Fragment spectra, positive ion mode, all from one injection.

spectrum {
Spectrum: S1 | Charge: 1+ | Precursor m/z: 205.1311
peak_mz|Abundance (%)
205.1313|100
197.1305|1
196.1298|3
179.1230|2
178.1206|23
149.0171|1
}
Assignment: Ion formula C10H18N2NaO+; adduct and structure open. tR 228 s.
Assigned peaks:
  178.1206: C9H17NNaO+ (loss of HCN)
  205.1313: precursor

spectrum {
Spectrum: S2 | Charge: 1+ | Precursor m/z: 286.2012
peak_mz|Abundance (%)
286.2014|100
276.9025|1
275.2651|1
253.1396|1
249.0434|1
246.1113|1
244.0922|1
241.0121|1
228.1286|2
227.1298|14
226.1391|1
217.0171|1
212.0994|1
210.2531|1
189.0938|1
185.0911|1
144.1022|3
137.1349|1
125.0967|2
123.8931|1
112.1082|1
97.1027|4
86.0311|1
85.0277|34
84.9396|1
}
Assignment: Ion formula C15H28NO4+; adduct and structure open. Likely class: Fatty Acyls. tR 224 s.
Assigned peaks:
  85.0277: C4H5O2+
  125.0967: C8H13O+
  144.1022: C7H14NO2+
  286.2014: precursor

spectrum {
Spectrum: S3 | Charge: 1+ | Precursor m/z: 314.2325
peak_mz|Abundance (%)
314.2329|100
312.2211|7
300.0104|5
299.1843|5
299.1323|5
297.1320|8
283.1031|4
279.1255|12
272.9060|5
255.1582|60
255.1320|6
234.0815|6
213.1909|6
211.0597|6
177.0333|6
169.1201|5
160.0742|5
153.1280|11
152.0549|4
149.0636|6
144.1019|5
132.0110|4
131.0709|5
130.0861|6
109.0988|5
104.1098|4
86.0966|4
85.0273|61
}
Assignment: Level 3: CAR 10:1 | C17H31NO4 | [M+H]+. tR 295 s.
Assigned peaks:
  85.0273: C4H5O2+
  86.0966: C5H12N+
  130.0861: C6H12NO2+
  131.0709: C6H11O3+
  144.1019: C7H14NO2+
  153.1280: C10H17O+
  255.1582: C14H23O4+ (loss of C3H9N)
  314.2329: precursor

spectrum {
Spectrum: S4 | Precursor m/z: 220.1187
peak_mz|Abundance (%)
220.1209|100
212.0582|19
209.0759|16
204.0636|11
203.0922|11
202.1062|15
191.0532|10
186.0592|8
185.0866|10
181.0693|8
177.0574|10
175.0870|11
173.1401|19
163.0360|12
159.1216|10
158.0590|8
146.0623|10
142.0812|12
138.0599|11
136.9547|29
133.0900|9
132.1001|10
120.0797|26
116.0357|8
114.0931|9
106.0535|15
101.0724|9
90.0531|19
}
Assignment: Not annotated. tR 121 s.

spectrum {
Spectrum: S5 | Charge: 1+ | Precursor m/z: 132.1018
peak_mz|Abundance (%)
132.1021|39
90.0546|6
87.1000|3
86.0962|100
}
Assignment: Likely formula C6H13NO2 ([M+H]+, ion C6H14NO2+). Likely class: Carboxylic acids and derivatives. tR 18 s.
Chance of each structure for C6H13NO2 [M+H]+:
  0.10 2-(propylamino)propanoic acid, CCCNC(C)C(=O)O
  0.09 Leucine, CC(C)CC(N)C(=O)O
  0.81 none of these
Assigned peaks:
  86.0962: C5H12N+ (loss of CH2O2)
  90.0546: C3H8NO2+ (loss of C3H6)
  132.1021: precursor

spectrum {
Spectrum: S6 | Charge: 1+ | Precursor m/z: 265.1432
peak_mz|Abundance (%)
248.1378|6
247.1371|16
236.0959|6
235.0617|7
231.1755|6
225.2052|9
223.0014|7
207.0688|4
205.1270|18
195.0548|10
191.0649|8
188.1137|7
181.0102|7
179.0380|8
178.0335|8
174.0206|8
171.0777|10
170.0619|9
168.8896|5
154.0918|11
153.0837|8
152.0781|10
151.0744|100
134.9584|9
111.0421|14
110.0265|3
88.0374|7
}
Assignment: Likely formula C15H20O4 ([M+H]+, ion C15H21O4+). tR 235 s.
Chance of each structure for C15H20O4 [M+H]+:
  0.42 Gamma-CEHC, Cc1c(O)cc2c(c1C)OC(C)(CCC(=O)O)CC2
  0.18 Cc1cc(O)c(C)c2c1OC(C)(CCC(=O)O)CC2
  0.40 none of these
Assigned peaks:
  151.0744: C9H11O2+

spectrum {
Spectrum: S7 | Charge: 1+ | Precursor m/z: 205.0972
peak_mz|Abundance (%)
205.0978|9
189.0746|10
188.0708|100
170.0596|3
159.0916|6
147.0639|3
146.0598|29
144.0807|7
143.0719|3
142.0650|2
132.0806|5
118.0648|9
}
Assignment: Neutral formula C11H12N2O2 ([M+H]+); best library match Tryptophan, SMILES NC(Cc1c[nH]c2ccccc12)C(=O)O. The isomer O=C(O)CNCc1c[nH]c2ccccc12 fits about as well. Class: Organoheterocyclic compounds > Indoles and derivatives. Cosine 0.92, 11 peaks. tR 118 s.
Assigned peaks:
  118.0648: C8H8N+ (loss of C3H5NO2)
  132.0806: C9H10N+ (loss of C2H3NO2)
  142.0650: C10H8N+ (loss of CH5NO2)
  144.0807: C10H10N+ (loss of CH3NO2)
  146.0598: C9H8NO+ (loss of C2H5NO)
  159.0916: C10H11N2+ (loss of CH2O2)
  170.0596: C11H8NO+ (loss of H2O + NH3)
  188.0708: C11H10NO2+ (loss of NH3)
  205.0978: precursor

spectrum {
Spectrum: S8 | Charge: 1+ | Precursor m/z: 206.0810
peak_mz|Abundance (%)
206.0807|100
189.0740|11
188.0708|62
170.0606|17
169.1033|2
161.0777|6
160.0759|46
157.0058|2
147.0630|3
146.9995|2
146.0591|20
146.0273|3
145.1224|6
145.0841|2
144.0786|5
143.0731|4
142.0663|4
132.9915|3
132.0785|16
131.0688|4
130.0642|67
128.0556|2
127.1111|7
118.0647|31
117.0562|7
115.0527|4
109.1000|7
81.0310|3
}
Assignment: C11H11NO3, seen as [M+H]+. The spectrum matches Indolelactic acid, O=C(O)C(O)Cc1c[nH]c2ccccc12 (MSI level 2). (Organoheterocyclic compounds / Indoles and derivatives). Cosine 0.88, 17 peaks. tR 189 s.
Assigned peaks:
  118.0647: C8H8N+ (*c1c[nH]c2ccccc12)
  130.0642: C9H8N+ indolylmethyl (quinolinium)
  146.0591: C9H8NO+ (loss of C2H4O2)
  160.0759: C10H10NO+ (loss of CH2O2)
  170.0606: C11H8NO+ (loss of 2 H2O)
  188.0708: C11H10NO2+ (loss of H2O)
  206.0807: precursor

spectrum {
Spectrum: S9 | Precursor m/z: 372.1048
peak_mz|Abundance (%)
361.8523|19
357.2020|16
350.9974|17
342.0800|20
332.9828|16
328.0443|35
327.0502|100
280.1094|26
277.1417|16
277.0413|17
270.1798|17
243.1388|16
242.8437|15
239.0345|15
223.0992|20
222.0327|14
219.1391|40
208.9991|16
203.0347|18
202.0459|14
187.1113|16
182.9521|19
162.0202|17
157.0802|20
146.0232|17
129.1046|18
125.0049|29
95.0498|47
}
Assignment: Not annotated. tR 145 s.

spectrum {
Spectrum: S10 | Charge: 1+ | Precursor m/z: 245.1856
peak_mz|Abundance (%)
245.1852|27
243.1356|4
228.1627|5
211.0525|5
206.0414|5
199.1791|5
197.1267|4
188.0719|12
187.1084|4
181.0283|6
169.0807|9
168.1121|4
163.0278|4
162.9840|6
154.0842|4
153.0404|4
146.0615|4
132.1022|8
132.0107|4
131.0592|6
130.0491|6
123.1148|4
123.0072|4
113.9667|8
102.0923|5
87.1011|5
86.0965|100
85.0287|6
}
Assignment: Likely formula C12H24N2O3 ([M+H]+, ion C12H25N2O3+). Likely class: Carboxylic acids and derivatives. tR 158 s.
Chance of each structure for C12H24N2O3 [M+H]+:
  0.26 Leucylleucine, CC(C)CC(N)C(=O)NC(CC(C)C)C(=O)O
  0.11 H-Leu-Ile-OH, CCC(C)C(NC(=O)C(N)CC(C)C)C(=O)O
  0.04 H-Ile-Leu-OH, CCC(C)C(N)C(=O)NC(CC(C)C)C(=O)O
  0.59 none of these
Assigned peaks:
  85.0287: C4H5O2+
  86.0965: C5H12N+
  130.0491: C5H8NO3+
  132.1022: C6H14NO2+
  245.1852: precursor

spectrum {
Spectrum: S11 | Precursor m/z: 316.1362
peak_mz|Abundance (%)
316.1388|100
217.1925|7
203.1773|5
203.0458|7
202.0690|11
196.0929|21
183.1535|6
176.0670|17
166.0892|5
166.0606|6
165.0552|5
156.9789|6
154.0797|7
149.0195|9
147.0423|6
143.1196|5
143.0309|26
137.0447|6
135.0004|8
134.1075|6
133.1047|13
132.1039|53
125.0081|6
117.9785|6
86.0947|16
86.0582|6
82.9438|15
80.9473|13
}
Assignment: Not annotated. tR 30 s.

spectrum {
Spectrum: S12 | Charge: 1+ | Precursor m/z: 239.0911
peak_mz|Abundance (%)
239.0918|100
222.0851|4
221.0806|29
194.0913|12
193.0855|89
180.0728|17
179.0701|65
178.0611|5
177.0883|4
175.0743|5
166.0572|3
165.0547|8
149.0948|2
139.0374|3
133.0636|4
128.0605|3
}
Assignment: Likely formula C12H14O5 ([M+H]+, ion C12H15O5+). tR 201 s.
Chance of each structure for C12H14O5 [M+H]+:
  0.26 3-carboxy-4-methyl-5-propylene-2-furanpropanoic acid, CC=Cc1oc(CCC(=O)O)c(C(=O)O)c1C
  0.14 3,4-dimethyl-5-carboxyethyl-2-furanacrylic acid, Cc1c(C=CC(=O)O)oc(CCC(=O)O)c1C
  0.04 CC1=CC(=O)C(CC(=O)O)(CC(=O)O)C(C)=C1
  0.03 CC1=CC=C(C)C(CC(=O)O)(CC(=O)O)C1=O
  0.53 none of these
Assigned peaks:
  165.0547: C9H9O3+ (loss of C3H6O2)
  175.0743: C11H11O2+ (loss of CH2O2 + H2O)
  179.0701: C10H11O3+ (loss of C2H4O2)
  193.0855: C11H13O3+ (loss of CH2O2)
  221.0806: C12H13O4+ (loss of H2O)
  239.0918: precursor

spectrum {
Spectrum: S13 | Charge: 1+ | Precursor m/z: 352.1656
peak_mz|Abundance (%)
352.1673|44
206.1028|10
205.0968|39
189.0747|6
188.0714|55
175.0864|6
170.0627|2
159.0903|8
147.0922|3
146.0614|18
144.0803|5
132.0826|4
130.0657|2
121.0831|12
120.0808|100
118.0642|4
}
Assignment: Putatively H-phe-trp-oh (C20H21N3O3, [M+H]+): NC(Cc1ccccc1)C(=O)NC(Cc1c[nH]c2ccccc12)C(=O)O. Compound class: Organic acids and derivatives / Carboxylic acids and derivatives. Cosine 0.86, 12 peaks. tR 197 s.
Assigned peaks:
  118.0642: C8H8N+
  120.0808: C8H10N+ phenylalanine immonium
  130.0657: C9H8N+ indolylmethyl (quinolinium)
  144.0803: C10H10N+
  147.0922: C9H11N2+
  175.0864: C10H11N2O+
  205.0968: C11H13N2O2+ (*NC(Cc1c[nH]c2ccccc12)C(=O)O)
  352.1673: precursor

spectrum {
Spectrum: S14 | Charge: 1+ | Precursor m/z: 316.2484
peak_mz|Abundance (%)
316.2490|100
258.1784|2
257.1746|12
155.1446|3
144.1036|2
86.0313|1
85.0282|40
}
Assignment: Ion formula C17H34NO4+; adduct and structure open. Likely class: Fatty Acyls. tR 330 s.
Assigned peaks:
  85.0282: C4H5O2+
  257.1746: C14H25O4+ (loss of C3H9N)
  316.2490: precursor

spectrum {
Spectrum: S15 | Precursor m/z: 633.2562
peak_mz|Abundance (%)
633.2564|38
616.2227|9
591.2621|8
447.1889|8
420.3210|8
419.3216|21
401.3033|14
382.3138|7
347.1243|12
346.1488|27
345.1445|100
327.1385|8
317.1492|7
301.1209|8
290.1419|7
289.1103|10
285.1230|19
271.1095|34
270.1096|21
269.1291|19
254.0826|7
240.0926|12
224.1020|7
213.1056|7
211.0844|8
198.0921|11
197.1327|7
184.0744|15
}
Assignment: Not annotated. tR 290 s.

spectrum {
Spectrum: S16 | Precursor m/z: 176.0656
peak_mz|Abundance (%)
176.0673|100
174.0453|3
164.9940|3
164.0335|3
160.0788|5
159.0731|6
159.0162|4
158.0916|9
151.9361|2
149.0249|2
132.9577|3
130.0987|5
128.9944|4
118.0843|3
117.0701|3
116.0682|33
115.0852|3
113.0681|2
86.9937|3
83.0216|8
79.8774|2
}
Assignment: Unassigned. tR 24 s.

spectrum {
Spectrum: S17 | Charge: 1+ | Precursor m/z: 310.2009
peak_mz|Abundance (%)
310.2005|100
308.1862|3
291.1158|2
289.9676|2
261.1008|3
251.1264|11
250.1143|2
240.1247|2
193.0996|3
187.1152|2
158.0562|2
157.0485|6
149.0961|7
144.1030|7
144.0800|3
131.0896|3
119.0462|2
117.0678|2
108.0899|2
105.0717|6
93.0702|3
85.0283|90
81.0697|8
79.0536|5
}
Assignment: Lipid: CAR 10:3 (C17H27NO4, [M+H]+). tR 245 s.
Assigned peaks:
  79.0536: C6H7+
  81.0697: C6H9+
  85.0283: C4H5O2+
  149.0961: C10H13O+
  157.0485: C7H9O4+
  310.2005: precursor

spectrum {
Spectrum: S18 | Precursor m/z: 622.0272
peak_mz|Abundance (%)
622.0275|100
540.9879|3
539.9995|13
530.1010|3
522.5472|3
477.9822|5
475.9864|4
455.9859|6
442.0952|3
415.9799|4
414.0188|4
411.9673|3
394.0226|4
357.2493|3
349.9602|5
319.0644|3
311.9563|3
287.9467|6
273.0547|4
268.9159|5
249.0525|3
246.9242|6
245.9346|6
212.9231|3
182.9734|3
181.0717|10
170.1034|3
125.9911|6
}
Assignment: Unknown. tR 133 s.

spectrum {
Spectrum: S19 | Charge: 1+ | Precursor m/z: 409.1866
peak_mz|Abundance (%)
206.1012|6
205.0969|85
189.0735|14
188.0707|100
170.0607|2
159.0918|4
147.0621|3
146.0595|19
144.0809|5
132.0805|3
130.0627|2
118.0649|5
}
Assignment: Ion formula C22H25N4O4+; adduct and structure open. Likely class: Indoles and derivatives. tR 127 s.
Assigned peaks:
  118.0649: C8H8N+
  144.0809: C10H10N+
  146.0595: C9H8NO+
  188.0707: C11H10NO2+
  205.0969: C11H13N2O2+

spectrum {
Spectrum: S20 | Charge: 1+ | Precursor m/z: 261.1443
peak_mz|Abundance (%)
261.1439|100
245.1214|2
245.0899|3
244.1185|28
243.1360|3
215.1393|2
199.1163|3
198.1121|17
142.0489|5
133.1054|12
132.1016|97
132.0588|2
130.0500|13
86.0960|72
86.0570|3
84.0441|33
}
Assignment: Putatively gamma-Glutamylleucine (C11H20N2O5, [M+H]+): CC(C)CC(N=C(O)CCC(N)C(=O)O)C(=O)O Isomers are not excluded. Belongs to Organic acids and derivatives > Carboxylic acids and derivatives. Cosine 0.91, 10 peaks. tR 136 s.
Assigned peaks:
  84.0441: C4H6NO+
  86.0960: C5H12N+
  130.0500: C5H8NO3+
  132.1016: C6H14NO2+
  142.0489: C6H8NO3+
  198.1121: C10H16NO3+ (loss of CH5NO2)
  244.1185: C11H18NO5+ (loss of NH3)
  261.1439: precursor

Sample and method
Species: Homo sapiens
MS platform: maXis 4G
Preparation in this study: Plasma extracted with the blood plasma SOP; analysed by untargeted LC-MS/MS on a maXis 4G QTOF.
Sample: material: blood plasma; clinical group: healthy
Data set: Nobel twin study blood plasma
